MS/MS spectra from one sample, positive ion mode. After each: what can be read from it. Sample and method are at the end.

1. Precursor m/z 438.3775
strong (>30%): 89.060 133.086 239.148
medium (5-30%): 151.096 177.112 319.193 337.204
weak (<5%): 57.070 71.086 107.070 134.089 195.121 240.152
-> Ion C23H52NO6+, likely [M+NH4]+ of C23H48O6; structure open. Likely class: Organooxygen compounds. RT 443 s.
Ranked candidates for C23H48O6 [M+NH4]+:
- 2-[2-[2-[2-(2-tridecoxyethoxy)ethoxy]ethoxy]ethoxy]ethanol, CCCCCCCCCCCCCOCCOCCOCCOCCOCCO (0.14)
- CCCCCCCCCCCC(C)OCCOCCOCCOCCOCCO (in silico) (0.09)
- CCCCCCCC(CCCCC)OCCOCCOCCOCCOCCO (0.03)
- something else (0.74)
Fragment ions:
- m/z 151.096 C6H15O4+
- m/z 239.148 C10H23O6+ (loss of C13H29N)

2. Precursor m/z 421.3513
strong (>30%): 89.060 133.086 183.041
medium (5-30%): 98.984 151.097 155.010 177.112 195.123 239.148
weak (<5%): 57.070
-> Ion C23H49O6+, likely [M+H]+ of C23H48O6; structure open. RT 445 s.
Ranked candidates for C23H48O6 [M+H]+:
- 2-[2-[2-[2-(2-tridecoxyethoxy)ethoxy]ethoxy]ethoxy]ethanol, CCCCCCCCCCCCCOCCOCCOCCOCCOCCO (0.12)
- CCCCCCCCCCCC(C)OCCOCCOCCOCCOCCO (in silico) (0.03)
- something else (0.85)
Fragment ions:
- m/z 151.097 C6H15O4+
- m/z 195.123 C8H19O5+
- m/z 239.148 C10H23O6+ (loss of C13H26)

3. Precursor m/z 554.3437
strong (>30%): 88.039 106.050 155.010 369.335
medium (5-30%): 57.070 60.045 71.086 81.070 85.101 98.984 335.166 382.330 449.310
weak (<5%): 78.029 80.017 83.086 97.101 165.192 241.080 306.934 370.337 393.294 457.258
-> Lipid LPS 20:0 (C26H52NO9P, [M+H]+); chains and positions are not fixed. RT 445 s.
Fragment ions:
- m/z 57.070 C4H9+
- m/z 60.045 C2H6NO+
- m/z 71.086 C5H11+
- m/z 81.070 C6H9+
- m/z 83.086 C6H11+
- m/z 85.101 C6H13+
- m/z 88.039 C3H6NO2+
- m/z 97.101 C7H13+
- m/z 98.984 H4O4P+
- m/z 106.050 C3H8NO3+
- m/z 155.010 C3H8O5P+
- m/z 369.335 C23H45O3+ (loss of C3H8NO6P)
- m/z 382.330 C23H44NO3+ (loss of C3H9O6P)

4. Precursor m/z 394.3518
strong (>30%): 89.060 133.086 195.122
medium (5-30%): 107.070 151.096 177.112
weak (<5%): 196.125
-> Ion C21H48NO5+, likely [M+NH4]+ of C21H44O5; structure open. RT 446 s.
Ranked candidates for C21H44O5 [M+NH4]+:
- 2-[2-[2-(2-tridecoxyethoxy)ethoxy]ethoxy]ethanol, CCCCCCCCCCCCCOCCOCCOCCOCCO (0.13)
- 2-[2-[2-(2-tridecan-7-yloxyethoxy)ethoxy]ethoxy]ethanol, CCCCCCC(CCCCCC)OCCOCCOCCOCCO (0.06)
- CCCCCCCCCCCC(C)OCCOCCOCCOCCO (in silico) (0.04)
- something else (0.77)
Fragment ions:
- m/z 107.070 C4H11O3+
- m/z 151.096 C6H15O4+
- m/z 195.122 C8H19O5+ (loss of C13H29N)

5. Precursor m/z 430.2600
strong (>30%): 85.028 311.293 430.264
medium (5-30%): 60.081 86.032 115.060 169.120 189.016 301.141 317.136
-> No confident match or formula. RT 450 s.

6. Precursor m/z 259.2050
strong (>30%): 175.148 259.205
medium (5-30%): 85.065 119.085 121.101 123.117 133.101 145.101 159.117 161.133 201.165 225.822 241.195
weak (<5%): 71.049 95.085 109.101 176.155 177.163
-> Composition C18H27O+; not identified further. Likely class: Prenol lipids. RT 453 s.
Fragment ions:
- m/z 71.049 C4H7O+ (loss of C14H20)
- m/z 85.065 C5H9O+ (loss of C13H18)
- m/z 95.085 C7H11+ (loss of C11H16O)
- m/z 109.101 C8H13+ (loss of C10H14O)
- m/z 119.085 C9H11+ (loss of C9H16O)
- m/z 121.101 C9H13+ (loss of C9H14O)
- m/z 123.117 C9H15+ (loss of C9H12O)
- m/z 133.101 C10H13+ (loss of C8H14O)
- m/z 145.101 C11H13+ (loss of C7H14O)
- m/z 159.117 C12H15+ (loss of C6H12O)
- m/z 175.148 C13H19+ (loss of C5H8O)
- m/z 177.163 C13H21+ (loss of C5H6O)
- m/z 241.195 C18H25+ (loss of H2O)
- m/z 259.205 C18H27O+ (precursor)

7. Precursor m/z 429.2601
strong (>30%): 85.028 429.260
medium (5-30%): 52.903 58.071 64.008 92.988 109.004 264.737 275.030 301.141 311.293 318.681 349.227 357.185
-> No confident match or formula. RT 460 s.

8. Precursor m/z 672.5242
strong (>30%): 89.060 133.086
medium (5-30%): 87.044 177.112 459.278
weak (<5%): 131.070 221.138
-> Ion C34H74NO11+, likely [M+NH4]+ of C34H70O11; structure open. RT 460 s.
Ranked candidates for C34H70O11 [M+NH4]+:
- CCCCCCCCCCCCCCOCCOCCOCCOCCOCCOCCOCCOCCOCCOCCO (0.28)
- CCCCCCCCCCCCC(C)OCCOCCOCCOCCOCCOCCOCCOCCOCCOCCO (in silico) (0.05)
- something else (0.67)
Fragment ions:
- m/z 87.044 C4H7O2+
- m/z 89.060 C4H9O2+
- m/z 133.086 C6H13O3+
- m/z 177.112 C8H17O4+
- m/z 459.278 C20H43O11+

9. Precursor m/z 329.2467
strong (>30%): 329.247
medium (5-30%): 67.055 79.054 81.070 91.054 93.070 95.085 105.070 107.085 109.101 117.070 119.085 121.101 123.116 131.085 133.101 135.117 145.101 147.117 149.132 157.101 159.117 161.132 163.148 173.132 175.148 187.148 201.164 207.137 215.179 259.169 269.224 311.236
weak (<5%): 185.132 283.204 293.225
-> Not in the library, but it fragments like FA 22:5 offset by -2.0157 = -H2. So [M+H]+ of C22H32O2. Reads as two fewer hydrogens (one more ring or double bond). The link is tentative. RT 462 s.
Fragment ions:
- m/z 79.054 C6H7+
- m/z 81.070 C6H9+
- m/z 91.054 C7H7+
- m/z 93.070 C7H9+
- m/z 95.085 C7H11+
- m/z 105.070 C8H9+
- m/z 107.085 C8H11+
- m/z 109.101 C8H13+
- m/z 117.070 C9H9+
- m/z 119.085 C9H11+
- m/z 121.101 C9H13+
- m/z 123.116 C9H15+
- m/z 131.085 C10H11+ (loss of C12H22O2)
- m/z 133.101 C10H13+ (loss of C12H20O2)
- m/z 135.117 C10H15+ (loss of C12H18O2)
- m/z 145.101 C11H13+ (loss of C11H20O2)
- m/z 147.117 C11H15+ (loss of C11H18O2)
- m/z 149.132 C11H17+ (loss of C11H16O2)
- m/z 157.101 C12H13+ (loss of C10H20O2)
- m/z 159.117 C12H15+ (loss of C10H18O2)
- m/z 161.132 C12H17+ (loss of C10H16O2)
- m/z 163.148 C12H19+ (loss of C10H14O2)
- m/z 173.132 C13H17+ (loss of C9H16O2)
- m/z 175.148 C13H19+ (loss of C9H14O2)
- m/z 185.132 C14H17+ (loss of C8H16O2)
- m/z 187.148 C14H19+ (loss of C8H14O2)
- m/z 201.164 C15H21+ (loss of C7H12O2)
- m/z 207.137 C13H19O2+ (loss of C9H14)
- m/z 215.179 C16H23+ (loss of C6H10O2)
- m/z 259.169 C17H23O2+ (loss of C5H10)
- m/z 283.204 C20H27O+ (loss of C2H6O)
- m/z 311.236 C22H31O+ (loss of H2O)
- m/z 329.247 C22H33O2+ (precursor)

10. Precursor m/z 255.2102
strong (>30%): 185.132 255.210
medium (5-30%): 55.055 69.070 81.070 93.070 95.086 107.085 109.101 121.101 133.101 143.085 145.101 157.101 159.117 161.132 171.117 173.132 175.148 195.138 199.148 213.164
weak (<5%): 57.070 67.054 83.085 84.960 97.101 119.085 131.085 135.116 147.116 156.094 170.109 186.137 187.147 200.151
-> Composition C19H27+; not identified further. RT 464 s.
Fragment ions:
- m/z 55.055 C4H7+
- m/z 57.070 C4H9+ (loss of C15H18)
- m/z 67.054 C5H7+ (loss of C14H20)
- m/z 69.070 C5H9+ (loss of C14H18)
- m/z 81.070 C6H9+ (loss of C13H18)
- m/z 83.085 C6H11+ (loss of C13H16)
- m/z 93.070 C7H9+ (loss of C12H18)
- m/z 95.086 C7H11+ (loss of C12H16)
- m/z 97.101 C7H13+ (loss of C12H14)
- m/z 107.085 C8H11+ (loss of C11H16)
- m/z 109.101 C8H13+ (loss of C11H14)
- m/z 119.085 C9H11+ (loss of C10H16)
- m/z 121.101 C9H13+ (loss of C10H14)
- m/z 131.085 C10H11+ (loss of C9H16)
- m/z 133.101 C10H13+ (loss of C9H14)
- m/z 135.116 C10H15+ (loss of C9H12)
- m/z 143.085 C11H11+ (loss of C8H16)
- m/z 145.101 C11H13+ (loss of C8H14)
- m/z 147.116 C11H15+ (loss of C8H12)
- m/z 157.101 C12H13+ (loss of C7H14)
- m/z 159.117 C12H15+ (loss of C7H12)
- m/z 161.132 C12H17+ (loss of C7H10)
- m/z 171.117 C13H15+ (loss of C6H12)
- m/z 173.132 C13H17+ (loss of C6H10)
- m/z 175.148 C13H19+ (loss of C6H8)
- m/z 185.132 C14H17+ (loss of C5H10)
- m/z 187.147 C14H19+ (loss of C5H8)
- m/z 199.148 C15H19+ (loss of C4H8)
- m/z 213.164 C16H21+ (loss of C3H6)
- m/z 255.210 C19H27+ (precursor)

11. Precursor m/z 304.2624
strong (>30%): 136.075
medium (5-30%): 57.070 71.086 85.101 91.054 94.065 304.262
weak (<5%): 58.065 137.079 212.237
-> Composition C20H34NO+; not identified further. RT 466 s.
Ranked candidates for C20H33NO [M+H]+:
- N-(4-dodecylphenyl)acetamide, CCCCCCCCCCCCc1ccc(NC(C)=O)cc1 (0.10)
- something else (0.90)
Fragment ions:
- m/z 57.070 C4H9+
- m/z 71.086 C5H11+
- m/z 85.101 C6H13+
- m/z 91.054 C7H7+
- m/z 94.065 C6H8N+
- m/z 136.075 C8H10NO+ (loss of C12H24)
- m/z 212.237 C14H30N+ (loss of C6H4O)
- m/z 304.262 C20H34NO+ (precursor)

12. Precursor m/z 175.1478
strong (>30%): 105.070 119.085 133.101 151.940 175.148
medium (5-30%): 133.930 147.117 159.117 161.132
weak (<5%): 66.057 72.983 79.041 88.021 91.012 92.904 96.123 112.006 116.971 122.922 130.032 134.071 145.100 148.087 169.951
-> Composition C13H19+; not identified further. RT 467 s.
Fragment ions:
- m/z 105.070 C8H9+ (loss of C5H10)
- m/z 119.085 C9H11+ (loss of C4H8)
- m/z 133.101 C10H13+ (loss of C3H6)
- m/z 145.100 C11H13+ (loss of C2H6)
- m/z 147.117 C11H15+ (loss of C2H4)
- m/z 159.117 C12H15+ (loss of CH4)
- m/z 161.132 C12H17+ (loss of CH2)
- m/z 175.148 C13H19+ (precursor)

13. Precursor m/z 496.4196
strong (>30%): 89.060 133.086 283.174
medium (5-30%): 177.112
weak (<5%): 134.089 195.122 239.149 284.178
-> Ion C26H58NO7+, likely [M+NH4]+ of C26H54O7; structure open. Likely class: Organooxygen compounds. RT 467 s.
Ranked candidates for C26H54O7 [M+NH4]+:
- 3,6,9,12,15,18-Hexaoxadotriacontan-1-ol, CCCCCCCCCCCCCCOCCOCCOCCOCCOCCOCCO (0.30)
- CCCCCCCCCCCCC(C)OCCOCCOCCOCCOCCOCCO (in silico) (0.07)
- something else (0.63)
Fragment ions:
- m/z 283.174 C12H27O7+

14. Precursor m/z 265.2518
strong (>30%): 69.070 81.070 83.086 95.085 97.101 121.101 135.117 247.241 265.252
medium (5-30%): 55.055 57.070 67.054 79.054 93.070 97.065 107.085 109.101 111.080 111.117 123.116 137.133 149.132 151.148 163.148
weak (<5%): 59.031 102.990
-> Composition C18H33O+; not identified further. Likely class: Fatty Acyls. RT 469 s.
Fragment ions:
- m/z 55.055 C4H7+
- m/z 57.070 C4H9+
- m/z 67.054 C5H7+ (loss of C13H26O)
- m/z 69.070 C5H9+ (loss of C13H24O)
- m/z 79.054 C6H7+ (loss of C12H26O)
- m/z 81.070 C6H9+ (loss of C12H24O)
- m/z 83.086 C6H11+ (loss of C12H22O)
- m/z 93.070 C7H9+ (loss of C11H24O)
- m/z 95.085 C7H11+ (loss of C11H22O)
- m/z 97.065 C6H9O+ (loss of C12H24)
- m/z 97.101 C7H13+ (loss of C11H20O)
- m/z 107.085 C8H11+ (loss of C10H22O)
- m/z 109.101 C8H13+ (loss of C10H20O)
- m/z 111.080 C7H11O+ (loss of C11H22)
- m/z 111.117 C8H15+ (loss of C10H18O)
- m/z 121.101 C9H13+ (loss of C9H20O)
- m/z 123.116 C9H15+ (loss of C9H18O)
- m/z 135.117 C10H15+ (loss of C8H18O)
- m/z 137.133 C10H17+ (loss of C8H16O)
- m/z 149.132 C11H17+ (loss of C7H16O)
- m/z 151.148 C11H19+ (loss of C7H14O)
- m/z 163.148 C12H19+ (loss of C6H14O)
- m/z 247.241 C18H31+ (loss of H2O)
- m/z 265.252 C18H33O+ (precursor)

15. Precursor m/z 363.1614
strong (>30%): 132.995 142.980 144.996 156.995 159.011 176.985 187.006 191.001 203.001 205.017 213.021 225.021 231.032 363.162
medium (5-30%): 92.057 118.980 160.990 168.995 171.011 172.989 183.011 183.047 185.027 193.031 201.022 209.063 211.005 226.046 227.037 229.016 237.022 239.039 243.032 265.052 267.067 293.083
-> Unknown. RT 470 s.

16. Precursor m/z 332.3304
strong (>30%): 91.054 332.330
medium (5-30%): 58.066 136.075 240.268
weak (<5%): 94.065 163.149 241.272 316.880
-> Benzyl-dimethyl-tetradecylammonium, CCCCCCCCCCCCCC[N+](C)(C)Cc1ccccc1 or a close isomer (C23H42N, [M]+). RT 472 s.
Ranked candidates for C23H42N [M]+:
- Benzyl-dimethyl-tetradecylammonium, CCCCCCCCCCCCCC[N+](C)(C)Cc1ccccc1 (0.95)
- something else (0.05)
Fragment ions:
- m/z 58.066 C3H8N+
- m/z 91.054 C7H7+
- m/z 94.065 C6H8N+
- m/z 240.268 C16H34N+ (loss of C7H8)
- m/z 332.330 C23H42N+ (precursor)

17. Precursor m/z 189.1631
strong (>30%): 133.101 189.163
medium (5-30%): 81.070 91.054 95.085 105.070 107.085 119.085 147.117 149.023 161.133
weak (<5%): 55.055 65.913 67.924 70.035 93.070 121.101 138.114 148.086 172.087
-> Composition C14H21+; not identified further. RT 474 s.
Fragment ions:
- m/z 55.055 C4H7+ (loss of C10H14)
- m/z 81.070 C6H9+ (loss of C8H12)
- m/z 91.054 C7H7+ (loss of C7H14)
- m/z 93.070 C7H9+ (loss of C7H12)
- m/z 95.085 C7H11+ (loss of C7H10)
- m/z 105.070 C8H9+ (loss of C6H12)
- m/z 107.085 C8H11+ (loss of C6H10)
- m/z 119.085 C9H11+ (loss of C5H10)
- m/z 121.101 C9H13+ (loss of C5H8)
- m/z 133.101 C10H13+ (loss of C4H8)
- m/z 147.117 C11H15+ (loss of C3H6)
- m/z 161.133 C12H17+ (loss of C2H4)
- m/z 189.163 C14H21+ (precursor)

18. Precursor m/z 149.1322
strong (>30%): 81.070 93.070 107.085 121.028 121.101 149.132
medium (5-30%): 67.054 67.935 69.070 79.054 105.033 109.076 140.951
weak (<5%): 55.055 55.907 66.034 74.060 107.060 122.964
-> Composition C11H17+; not identified further. RT 474 s.
Fragment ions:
- m/z 55.055 C4H7+ (loss of C7H10)
- m/z 67.054 C5H7+ (loss of C6H10)
- m/z 69.070 C5H9+ (loss of C6H8)
- m/z 79.054 C6H7+ (loss of C5H10)
- m/z 81.070 C6H9+ (loss of C5H8)
- m/z 93.070 C7H9+ (loss of C4H8)
- m/z 107.085 C8H11+ (loss of C3H6)
- m/z 121.101 C9H13+ (loss of C2H4)
- m/z 149.132 C11H17+ (precursor)

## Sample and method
Source: Mus musculus
Acquired on: Q Exactive
Preparation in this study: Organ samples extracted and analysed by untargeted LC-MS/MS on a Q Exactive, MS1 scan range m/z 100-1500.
Sample metadata: sex: female
Project: ABX 3D Mouse Plates 22-28
